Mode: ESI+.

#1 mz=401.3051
very strong (over 50%): 345.242 [C22H33O3+ loss of C4H8]. strong (15 to 50%): 57.070 [C4H9+] 259.169 [C17H23O2+] 243.174 [C17H23O+]. medium (4 to 15%): 346.246 401.304 [C26H41O3+ (precursor)] 299.236 [C21H31O+] 289.179 [C18H25O3+] 327.232 [C22H31O2+ loss of C4H10O] 215.107 [C14H15O2+] 271.168 [C18H23O2+]. weak (up to 4%): 203.106 260.172 187.111.
Identity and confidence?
Ion formula C26H41O3+; adduct and structure open. (p = 0.99). Retention 2.8 min.

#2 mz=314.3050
very strong (over 50%): 286.310 [C18H40NO+ loss of CO] 314.305 [C19H40NO2+ (precursor)]. strong (15 to 50%): 296.294 [C19H38NO+ loss of H2O] 57.070 [C4H9+]. medium (4 to 15%): 287.313 71.086 [C5H11+] 72.045 [C3H6NO+] 62.061 [C2H8NO+] 268.299 [C18H38N+ loss of CH2O2] 85.101 [C6H13+] 297.298 69.070 [C5H9+]. weak (up to 4%): 109.101 95.085 83.086.
What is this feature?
Likely formula C19H39NO2 ([M+H]+, ion C19H40NO2+). (p = 0.79). Retention 2.8 min.

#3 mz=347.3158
very strong (over 50%): 89.060 109.101 [C8H13+] 95.085 [C7H11+]. strong (15 to 50%): 57.070 [C4H9+] 83.086 [C6H11+] 133.102 [C10H13+] 71.086 [C5H11+] 107.085 [C8H11+] 135.117 [C10H15+] 69.070 [C5H9+] 149.133 [C11H17+] 85.101 [C6H13+] 241.735. medium (4 to 15%): 84.099 137.132 [C10H17+] 88.899 64.917.
Annotation?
Best formula C20H42O4 as [M+H]+; not identified further. Retention 2.8 min.

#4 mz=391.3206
very strong (over 50%): 57.070 [C4H9+] 391.320 [C25H43O3+ (precursor)]. strong (15 to 50%): 195.101 [C11H15O3+]. medium (4 to 15%): 167.107 [C10H15O2+] 71.086 [C5H11+] 177.091 [C11H13O2+]. weak (up to 4%): 87.081 293.209 135.080 95.085 197.155 83.086 85.101 151.148 165.091 58.074 149.096 89.060.
Best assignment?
Ion formula C25H43O3+; adduct and structure open. (p = 1.00). Retention 2.9 min.
Possible structures for C25H42O3 [M+H]+ (probability): (3,5-ditert-butyl-4-hydroxyphenyl) undecanoate, CCCCCCCCCCC(=O)Oc1cc(C(C)(C)C)c(O)c(C(C)(C)C)c1 4% | (3,5-ditert-butyl-4-hydroxyphenyl) 9-methyldecanoate, CC(C)CCCCCCCC(=O)Oc1cc(C(C)(C)C)c(O)c(C(C)(C)C)c1 4% | (3,5-ditert-butyl-4-hydroxyphenyl) 2-methyldecanoate, CCCCCCCCC(C)C(=O)Oc1cc(C(C)(C)C)c(O)c(C(C)(C)C)c1 4% | other 88%

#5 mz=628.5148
very strong (over 50%): 270.243 [C16H32NO2+] 118.123 [C6H16NO+]. strong (15 to 50%): 83.086 [C6H11+] 252.233 [C16H30NO+] 59.050 [C3H7O+] 100.112 [C6H14N+] 153.127 [C10H17O+]. medium (4 to 15%): 288.253 [C16H34NO3+] 69.070 [C5H9+] 55.055 [C4H7+] 271.246 144.102 [C7H14NO2+] 135.117 [C10H15+]. weak (up to 4%): 171.138 97.065 410.181 57.034 436.226.
What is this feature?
Ion formula C36H70NO7+; adduct and structure open. (p = 1.00). Retention 2.9 min.

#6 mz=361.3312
very strong (over 50%): 89.060. strong (15 to 50%): 71.086 [C5H11+] 95.086 [C7H11+] 57.070 [C4H9+] 85.101 [C6H13+] 109.101 [C8H13+]. medium (4 to 15%): 151.097 [C6H15O4+] 69.070 [C5H9+] 86.061 121.101 [C9H13+] 107.085 [C8H11+] 55.055 [C4H7+] 161.042 189.074 83.040 81.070 [C6H9+].
Which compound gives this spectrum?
Best ion formula, uncertain: C21H45O4+. (p = 0.70). Retention 2.9 min.
Possible structures for C21H44O4 [M+H]+ (probability): 2-[2-(2-pentadecoxyethoxy)ethoxy]ethanol, CCCCCCCCCCCCCCCOCCOCCOCCO 34% | other 66%

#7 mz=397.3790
very strong (over 50%): 114.091 [C6H12NO+] 310.309. strong (15 to 50%): 131.118 [C6H15N2O+] 113.107 [C6H13N2+] 309.326 [C20H41N2+ loss of C4H8O2]. medium (4 to 15%): 327.337 [C20H43N2O+ loss of C4H6O] 397.379 [C24H49N2O2+ (precursor)] 311.315 341.248 115.095 379.312. weak (up to 4%): 57.070 95.086 142.123.
Identity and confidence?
Likely formula C24H48N2O2 ([M+H]+, ion C24H49N2O2+). (p = 0.92). Retention 2.9 min.

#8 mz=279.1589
very strong (over 50%): 149.023 [C8H5O3+]. strong (15 to 50%): 219.057 95.086 [C7H11+]. medium (4 to 15%): 81.070 [C6H9+] 71.086 69.070 [C5H9+] 57.070 [C4H9+] 109.101 [C8H13+] 208.260 83.086 141.892 201.046 67.055 [C5H7+]. weak (up to 4%): 100.871.
Which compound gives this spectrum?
Level 3: C16H22O4 | [M+H]+ | Dibutyl phthalate or isomer | CCCCOC(=O)c1ccccc1C(=O)OCCCC. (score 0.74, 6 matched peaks). Retention 3.0 min.

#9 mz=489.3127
very strong (over 50%): 377.188 [C21H30O4P+]. strong (15 to 50%): 321.125 [C17H22O4P+] 265.062 [C13H14O4P+] 433.250 [C25H38O4P+ loss of C4H8] 378.191. medium (4 to 15%): 57.070 [C4H9+] 229.002. weak (up to 4%): 147.116 322.127 171.014.
Identity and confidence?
Likely formula C29H45O4P ([M+H]+, ion C29H46O4P+). Class: Organic phosphoric acids and derivatives. (p = 0.96). Retention 3.0 min.
Possible structures for C29H45O4P [M+H]+ (probability): bis(2,4-ditert-butylphenyl) methyl phosphate, COP(=O)(Oc1ccc(C(C)(C)C)cc1C(C)(C)C)Oc1ccc(C(C)(C)C)cc1C(C)(C)C 30% | Cc1cc(C(C)(C)C)c(OP(=O)(O)Oc2ccc(C(C)(C)C)cc2C(C)(C)C)c(C(C)(C)C)c1 (in silico) 8% | other 62%

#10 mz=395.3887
very strong (over 50%): 69.070 [C5H9+] 109.101 [C8H13+] 83.086 [C6H11+] 123.117 [C9H15+] 95.085 [C7H11+] 97.101 [C7H13+] 111.117 [C8H15+]. strong (15 to 50%): 57.070 [C4H9+] 151.148 [C11H19+] 81.070 [C6H9+] 137.133 [C10H17+]. medium (4 to 15%): 125.133 [C9H17+] 55.055 [C4H7+] 71.086 [C5H11+] 149.133 [C11H17+] 85.101 [C6H13+] 163.148 [C12H19+] 67.055 [C5H7+].
Best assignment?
Likely formula C26H50O2 ([M+H]+, ion C26H51O2+). (p = 0.79). Retention 3.0 min.

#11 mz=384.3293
very strong (over 50%): 384.329 [C23H46NOS+ (precursor)]. medium (4 to 15%): 92.053 [C3H10NS+]. weak (up to 4%): 132.047 [C5H10NOS+] 131.085 [C10H11+] 95.085 [C7H11+] 109.101 [C8H13+] 81.070 [C6H9+].
Which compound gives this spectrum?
Level 4: C23H46NOS+. Retention 3.0 min.

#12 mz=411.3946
very strong (over 50%): 128.107 [C7H14NO+]. strong (15 to 50%): 309.325 [C20H41N2+] 145.133 [C7H17N2O+] 310.307 411.396 [C25H51N2O2+ (precursor)]. medium (4 to 15%): 127.123 [C7H15N2+] 57.070 [C4H9+]. weak (up to 4%): 156.139 282.280 95.086 81.070 251.914 396.406 60.938 311.314.
Identity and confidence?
Likely formula C25H50N2O2 ([M+H]+, ion C25H51N2O2+). Class: Fatty Acyls. (p = 0.98). Retention 3.0 min.

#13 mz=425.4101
very strong (over 50%): 170.154 [C10H20NO+] 282.278 [C18H36NO+]. strong (15 to 50%): 169.170 [C10H21N2+] 187.180 [C10H23N2O+] 281.295 [C18H37N2+] 142.123 [C8H16NO+] 299.305 [C18H39N2O+]. medium (4 to 15%): 310.311 [C20H40NO+] 283.282 425.412 [C26H53N2O2+ (precursor)] 171.158 141.139 [C8H17N2+] 309.325 [C20H41N2+]. weak (up to 4%): 159.149 57.070 327.337.
What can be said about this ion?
Likely formula C26H52N2O2 ([M+H]+, ion C26H53N2O2+). (p = 0.97). Retention 3.0 min.
Possible structures for C26H52N2O2 [M+H]+ (probability): CCCCCCCCCCCCCCCC(=O)NCCNC(=O)CCCCCCC (in silico) 20% | other 80%

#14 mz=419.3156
very strong (over 50%): 71.086 [C5H11+] 149.023 [C8H5O3+] 57.070 [C4H9+] 85.101 [C6H13+]. weak (up to 4%): 167.034 152.102 127.150 150.027 97.101 172.902.
What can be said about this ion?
Level 4: C26H43O4+. Retention 3.1 min.

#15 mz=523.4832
very strong (over 50%): 282.279 [C18H36NO+] 268.227 [C16H30NO2+] 254.247 [C16H32NO+]. strong (15 to 50%): 267.242 [C16H31N2O+] 281.295 [C18H37N2+] 296.258 [C18H34NO2+] 523.485 [C32H63N2O3+ (precursor)] 299.305 [C18H39N2O+]. medium (4 to 15%): 285.254 [C16H33N2O2+] 313.282 109.101 [C8H13+] 226.218 269.232 295.275 [C18H35N2O+] 283.284 252.017.
Which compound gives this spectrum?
Ion formula C32H63N2O3+; adduct and structure open. (p = 0.93). Retention 3.1 min.

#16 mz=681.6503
very strong (over 50%): 100.112 [C6H14N+] 381.384 [C24H49N2O+]. strong (15 to 50%): 645.632 [C42H81N2O2+ loss of 2 H2O] 364.357 [C24H46NO+]. medium (4 to 15%): 117.139 [C6H17N2+] 382.386 83.086 [C6H11+] 646.632. weak (up to 4%): 89.060 55.055 365.363 95.086.
What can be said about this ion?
Ion formula C42H85N2O4+; adduct and structure open. Class: Fatty Acyls. (p = 1.00). Retention 3.1 min.

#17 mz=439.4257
very strong (over 50%): 156.138 [C9H18NO+] 310.309 [C20H40NO+] 184.170 [C11H22NO+]. strong (15 to 50%): 282.278 [C18H36NO+] 173.165 [C9H21N2O+] 155.154 [C9H19N2+] 309.326 [C20H41N2+] 183.185 [C11H23N2+] 439.425 [C27H55N2O2+ (precursor)]. medium (4 to 15%): 201.196 [C11H25N2O+] 327.337 [C20H43N2O+] 281.294 [C18H37N2+] 299.305 [C18H39N2O+] 311.313 157.142 283.282. weak (up to 4%): 185.172 57.070.
Annotation?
Likely formula C27H54N2O2 ([M+H]+, ion C27H55N2O2+). (p = 0.99). Retention 3.2 min.

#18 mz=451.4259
very strong (over 50%): 168.138 [C10H18NO+]. strong (15 to 50%): 185.165 [C10H21N2O+] 167.154 [C10H19N2+]. medium (4 to 15%): 196.170 [C12H22NO+] 451.426 [C28H55N2O2+ (precursor)] 309.324 281.295 [C18H37N2+]. weak (up to 4%): 381.388 149.130 181.126 103.995 59.040 50.991 53.990.
Identity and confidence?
Ion formula C28H55N2O2+; adduct and structure open. (p = 0.98). Retention 3.2 min.

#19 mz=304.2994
very strong (over 50%): 304.300 [C21H38N+ (precursor)]. strong (15 to 50%): 91.054 [C7H7+] 212.238 [C14H30N+ loss of C7H8] 58.066 [C3H8N+]. weak (up to 4%): 193.963 188.016 173.867 76.109.
Best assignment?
Ion formula C21H38N+; adduct and structure open. Class: Benzene and substituted derivatives. (p = 1.00). Retention 3.3 min.

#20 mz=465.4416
very strong (over 50%): 182.154 [C11H20NO+]. strong (15 to 50%): 199.180 [C11H23N2O+] 181.170 [C11H21N2+] 210.185 [C13H24NO+]. medium (4 to 15%): 465.442 [C29H57N2O2+ (precursor)] 183.158.
Annotation?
Level 4: C29H57N2O2+. Retention 3.3 min.

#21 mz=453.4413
very strong (over 50%): 170.154 [C10H20NO+] 310.310 [C20H40NO+] 282.280 [C18H36NO+] 198.185 [C12H24NO+]. strong (15 to 50%): 309.326 [C20H41N2+] 169.170 [C10H21N2+] 215.213 [C12H27N2O+] 187.181 [C10H23N2O+] 299.305 [C18H39N2O+]. medium (4 to 15%): 281.295 [C18H37N2+] 197.202 [C12H25N2+] 453.442 [C28H57N2O2+ (precursor)] 226.215 311.313 140.893 57.070 [C4H9+] 137.034 164.794.
What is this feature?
Likely formula C28H56N2O2 ([M+H]+, ion C28H57N2O2+). (p = 0.97). Retention 3.4 min.
Possible structures for C28H56N2O2 [M+H]+ (probability): N-[2-(octanoylamino)ethyl]octadecanamide, CCCCCCCCCCCCCCCCCC(=O)NCCNC(=O)CCCCCCC 48% | CCCCCCCCCCCCCCCC(=O)NCCNC(=O)CCCCCCCCC (in silico) 3% | other 49%

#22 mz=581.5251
very strong (over 50%): 280.263 [C18H34NO+] 282.278 [C18H36NO+]. strong (15 to 50%): 279.279 [C18H35N2+] 281.295 [C18H37N2+] 297.290 [C18H37N2O+] 535.519 [C34H67N2O2+ loss of CH2O2] 299.306 [C18H39N2O+]. medium (4 to 15%): 281.266 283.282 254.247 [C16H32NO+]. weak (up to 4%): 308.294.
What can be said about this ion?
Best ion formula, uncertain: C35H69N2O4+. (p = 0.72). Retention 3.4 min.

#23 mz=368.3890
very strong (over 50%): 368.389 [C24H50NO+ (precursor)]. strong (15 to 50%): 130.159 [C8H20N+]. medium (4 to 15%): 312.326 [C20H42NO+ loss of C4H8]. weak (up to 4%): 295.813 57.070 [C4H9+] 98.892 105.137 75.007 80.023 55.055 [C4H7+] 75.065.
What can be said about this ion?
Likely formula C24H49NO ([M+H]+, ion C24H50NO+). (p = 0.92). Retention 3.5 min.
Possible structures for C24H49NO [M+H]+ (probability): N,N-dibutylhexadecanamide, CCCCCCCCCCCCCCCC(=O)N(CCCC)CCCC 50% | other 50%

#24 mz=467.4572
very strong (over 50%): 184.170 [C11H22NO+] 310.310 [C20H40NO+]. strong (15 to 50%): 212.201 [C13H26NO+] 282.278 [C18H36NO+] 183.185 [C11H23N2+] 201.196 [C11H25N2O+] 327.337 [C20H43N2O+] 309.327 [C20H41N2+]. medium (4 to 15%): 311.313 281.294 [C18H37N2+] 229.228 [C13H29N2O+] 467.458 [C29H59N2O2+ (precursor)]. weak (up to 4%): 211.217 185.173 299.306 398.361 118.034.
Annotation?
Likely formula C29H58N2O2 ([M+H]+, ion C29H59N2O2+). (p = 0.99). Retention 3.5 min.
Possible structures for C29H58N2O2 [M+H]+ (probability): N-[2-(nonanoylamino)ethyl]octadecanamide, CCCCCCCCCCCCCCCCCC(=O)NCCNC(=O)CCCCCCCC 39% | other 61%

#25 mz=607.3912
very strong (over 50%): 495.266 [C30H40O4P+] 383.140 [C22H24O4P+] 439.202 [C26H32O4P+]. strong (15 to 50%): 327.078 [C18H16O4P+] 57.070 [C4H9+] 551.327 [C34H48O4P+ loss of C4H8] 496.267. medium (4 to 15%): 401.898 440.205 300.978 282.114 570.706 529.146 252.836 234.168 158.869 80.092 53.957.
What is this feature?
Likely formula C38H55O4P ([M+H]+, ion C38H56O4P+). Class: Organic phosphoric acids and derivatives. (p = 0.95). Retention 3.5 min.
Possible structures for C38H55O4P [M+H]+ (probability): CC(C)(C)c1ccc(OP(=O)(Oc2ccc(C(C)(C)C)cc2C(C)(C)C)Oc2ccc(C(C)(C)C)cc2C(C)(C)C)cc1 (in silico) 15% | (2-tert-butylphenyl) bis(2,4-ditert-butylphenyl) phosphate, CC(C)(C)c1ccc(OP(=O)(Oc2ccccc2C(C)(C)C)Oc2ccc(C(C)(C)C)cc2C(C)(C)C)c(C(C)(C)C)c1 14% | other 71%

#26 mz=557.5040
very strong (over 50%): 282.278 [C18H36NO+] 302.247 [C20H32NO+]. strong (15 to 50%): 301.264 [C20H33N2+] 281.295 [C18H37N2+] 319.275 [C20H35N2O+] 299.305 [C18H39N2O+]. medium (4 to 15%): 283.282 303.250. weak (up to 4%): 279.186 94.993 86.035 86.954.
Which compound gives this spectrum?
Likely formula C36H64N2O2 ([M+H]+, ion C36H65N2O2+). (p = 0.91). Retention 3.6 min.

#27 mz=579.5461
very strong (over 50%): 282.278 [C18H36NO+] 324.289 [C20H38NO2+]. strong (15 to 50%): 310.309 [C20H40NO+] 296.257 [C18H34NO2+] 323.305 [C20H39N2O+] 281.295 [C18H37N2+] 295.274 [C18H35N2O+] 299.305 [C18H39N2O+] 341.317 [C20H41N2O2+] 579.546 [C36H71N2O3+ (precursor)] 309.326 [C20H41N2+]. medium (4 to 15%): 283.282 325.293 313.285 [C18H37N2O2+] 327.336 [C20H43N2O+] 311.313 297.261. weak (up to 4%): 61.076.
Identity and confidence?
Likely formula C36H70N2O3 ([M+H]+, ion C36H71N2O3+). (p = 0.84). Retention 3.6 min.
Possible structures for C36H70N2O3 [M+H]+ (probability): CCCCCCCCCCCCCCCC(=O)NCCN(C(C)=O)C(=O)CCCCCCCCCCCCCCC (in silico) 13% | CCCCCCCCCCCCCCCC(=O)N(CCNC(C)=O)C(=O)CCCCCCCCCCCCCCC (in silico) 3% | other 84%

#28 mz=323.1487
very strong (over 50%): 193.013 [C9H5O5+]. strong (15 to 50%): 305.138 [C17H21O5+ loss of H2O]. weak (up to 4%): 113.132 194.016 57.070 165.019 77.046 71.086.
What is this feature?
Best ion formula, uncertain: C17H23O6+. (p = 0.71). Retention 3.7 min.
Possible structures for C17H22O6 [M+H]+ (probability): 4-(2-ethylhexoxycarbonyl)benzene-1,3-dicarboxylic acid, CCCCC(CC)COC(=O)c1ccc(C(=O)O)cc1C(=O)O 15% | 4-octoxycarbonylphthalic acid, CCCCCCCCOC(=O)c1ccc(C(=O)O)c(C(=O)O)c1 5% | 6-octoxycarbonyl-1,3-benzodioxole-5-carboxylic acid, CCCCCCCCOC(=O)c1cc2c(cc1C(=O)O)OCO2 4% | other 76%

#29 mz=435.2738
very strong (over 50%): 193.013 [C9H5O5+] 305.138 [C17H21O5+]. strong (15 to 50%): 71.086 [C5H11+] 306.142. medium (4 to 15%): 57.070 [C4H9+] 113.133 [C8H17+] 194.017. weak (up to 4%): 80.875.
Annotation?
Likely formula C25H38O6 ([M+H]+, ion C25H39O6+). (p = 0.98). Retention 3.7 min.
Possible structures for C25H38O6 [M+H]+ (probability): 2,5-bis(2-ethylhexoxycarbonyl)benzoic acid, CCCCC(CC)COC(=O)c1ccc(C(=O)OCC(CC)CCCC)c(C(=O)O)c1 10% | 2,4-Di-(2-ethylhexyl) trimellitate, CCCCC(CC)COC(=O)c1ccc(C(=O)O)c(C(=O)OCC(CC)CCCC)c1 6% | 3,4-bis(2-ethylhexoxycarbonyl)benzoic acid, CCCCC(CC)COC(=O)c1ccc(C(=O)O)cc1C(=O)OCC(CC)CCCC 6% | 2,5-bis(octoxycarbonyl)benzoic acid, CCCCCCCCOC(=O)c1ccc(C(=O)OCCCCCCCC)c(C(=O)O)c1 4% | other 74%

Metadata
Instrument: Q Exactive
Run type: blank
Method: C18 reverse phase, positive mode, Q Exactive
Data set: CMI - SEED - Cecum Metabolomics
